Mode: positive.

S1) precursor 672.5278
Big peaks (33-100%): 672.5235 [C34H74NO11+ precursor]
Mid-size peaks (8-33%): 655.4985 [C34H71O11+ (NH3 lost)]
Small peaks (0-8%): 105.0340 [C7H5O+], 131.0708 [C6H11O3+], 133.0844 [C6H13O3+], 161.1194, 177.1122 [C8H17O4+], 221.1358 [C10H21O5+], 265.1612 [C12H25O6+], 285.2756 [C18H37O2+], 329.3068, 459.2777 [C20H43O11+], 656.4982 [C33H70NO11+ (CH4 lost)], 657.5017
Interpretation: Composition C34H74NO11+; not identified further. Eluted at 7.3 min.

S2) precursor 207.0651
Big peaks (33-100%): 189.0530 [C11H9O3+ (H2O lost)], 207.0633 [C11H11O4+ precursor]
Mid-size peaks (8-33%): 103.0533 [C8H7+], 133.0606, 135.0818, 145.0610, 161.0603 [C10H9O2+ (CH2O2 lost)], 190.0551
Small peaks (0-8%): 93.0351, 105.0352, 115.0516, 119.0481 [C8H7O+ (C3H4O3 lost)], 161.0940, 171.0478
Interpretation: Composition C11H11O4+; not identified further. Eluted at 3.7 min.

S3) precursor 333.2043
Big peaks (33-100%): 149.0586 [C9H9O2+]
Mid-size peaks (8-33%): 105.0328 [C7H5O+], 150.0624, 298.2700, 316.2825, 333.2000 [C18H30NaO4+ precursor]
Small peaks (0-8%): 125.1327 [C9H17+], 133.0858, 153.1179, 189.1109 [C9H17O4+], 202.0971, 230.1045, 234.9881, 317.2870
Interpretation: Composition C18H30NaO4+; not identified further. This ion alone may not settle the call. Eluted at 4.9 min.

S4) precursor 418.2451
Big peaks (33-100%): 201.1105 [C10H17O4+], 401.2155 [C20H33O8+ (NH3 lost)]
Mid-size peaks (8-33%): 101.0590 [C5H9O2+], 111.0441 [C6H7O2+], 129.0543 [C6H9O3+], 177.1056, 183.1015 [C10H15O3+], 202.1102, 311.1480, 329.1583 [C16H25O7+ (C4H11NO lost)], 375.2103, 402.2195
Small peaks (0-8%): 307.1232, 378.0992
Interpretation: Composition C20H36NO8+; not identified further. Eluted at 5.0 min.

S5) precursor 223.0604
Big peaks (33-100%): 205.0484 [C11H9O4+ (H2O lost)], 223.0588 [C11H11O5+ precursor]
Mid-size peaks (8-33%): 187.0374 [C11H7O3+ (2 H2O lost)], 206.0509
Small peaks (0-8%): 103.0532 [C8H7+], 131.0465, 157.0495, 159.0432, 160.0737, 172.1143, 177.0521, 187.0659, 188.0416, 221.1209
Interpretation: Likely formula C11H10O5 ([M+H]+, ion C11H11O5+). Eluted at 3.5 min.
Structure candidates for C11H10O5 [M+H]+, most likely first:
  Ochratoxin beta, CC1Cc2ccc(C(=O)O)c(O)c2C(=O)O1: 0.12
  2-Succinylbenzoate, O=C(O)CCC(=O)c1ccccc1C(=O)O: 0.06
  CC1(O)Cc2c(C(=O)O)ccc(C(=O)O)c21: 0.04
  2-hydroxy-4-prop-2-enylbenzene-1,3-dicarboxylic acid, C=CCc1ccc(C(=O)O)c(O)c1C(=O)O: 0.03
  5-hydroxy-2,3-dihydro-1H-indene-4,6-dicarboxylic acid, O=C(O)c1cc2c(c(C(=O)O)c1O)CCC2: 0.03
  not listed: 0.72

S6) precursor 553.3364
Big peaks (33-100%): 553.3326
Mid-size peaks (8-33%): 133.0847 [C6H13O3+], 177.1087, 183.2084 [C13H27+], 221.1349 [C10H21O5+], 371.2248 [C16H35O9+]
Small peaks (0-8%): 178.1157, 265.1621 [C12H25O6+], 271.2609 [C17H35O2+], 315.2854 [C19H39O3+], 327.2042, 372.2328, 527.9907, 550.3562
Interpretation: Likely formula C28H50O9 ([M+Na]+, ion C28H50NaO9+). Class: Fatty Acyls. This ion alone may not settle the call. Eluted at 6.9 min.

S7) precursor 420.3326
Big peaks (33-100%): 171.1371 [C10H19O2+]
Mid-size peaks (8-33%): 172.1393, 251.0466, 401.2212
Small peaks (0-8%): 121.0742, 127.1110 [C8H15O+], 149.1319 [C11H17+], 173.1436, 213.9677, 221.0841, 242.1622, 243.1997, 273.0596, 418.2044
Interpretation: Composition C22H46NO6+; not identified further. This ion alone may not settle the call. Eluted at 7.4 min.

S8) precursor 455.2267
Big peaks (33-100%): 455.2225 [C21H36NaO9+ precursor]
Mid-size peaks (8-33%): 261.1086 [C13H18NaO4+]
Small peaks (0-8%): 96.0468, 97.0803, 111.1153 [C8H15+], 209.1155, 211.1040, 262.1095, 285.1159 [C10H21O9+], 288.1310, 430.3475, 435.2404, 453.1554, 453.1986
Interpretation: Ion formula probably C21H36NaO9+. Eluted at 4.3 min.

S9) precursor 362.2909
Big peaks (33-100%): 163.0739 [C10H11O2+]
Mid-size peaks (8-33%): 105.0324 [C7H5O+], 129.0533 [C6H9O3+], 164.0772, 255.1938
Small peaks (0-8%): 106.0374, 117.0760, 165.0828, 243.0992, 256.1973, 273.2067, 317.6758, 321.0990, 327.2480 [C19H35O4+ (H2O + NH3 lost)]
Interpretation: Likely formula C19H36O5 ([M+NH4]+, ion C19H40NO5+). Eluted at 6.3 min.

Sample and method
Source: Homo sapiens
MS platform: maXis
This injection: material: skin swab
Study: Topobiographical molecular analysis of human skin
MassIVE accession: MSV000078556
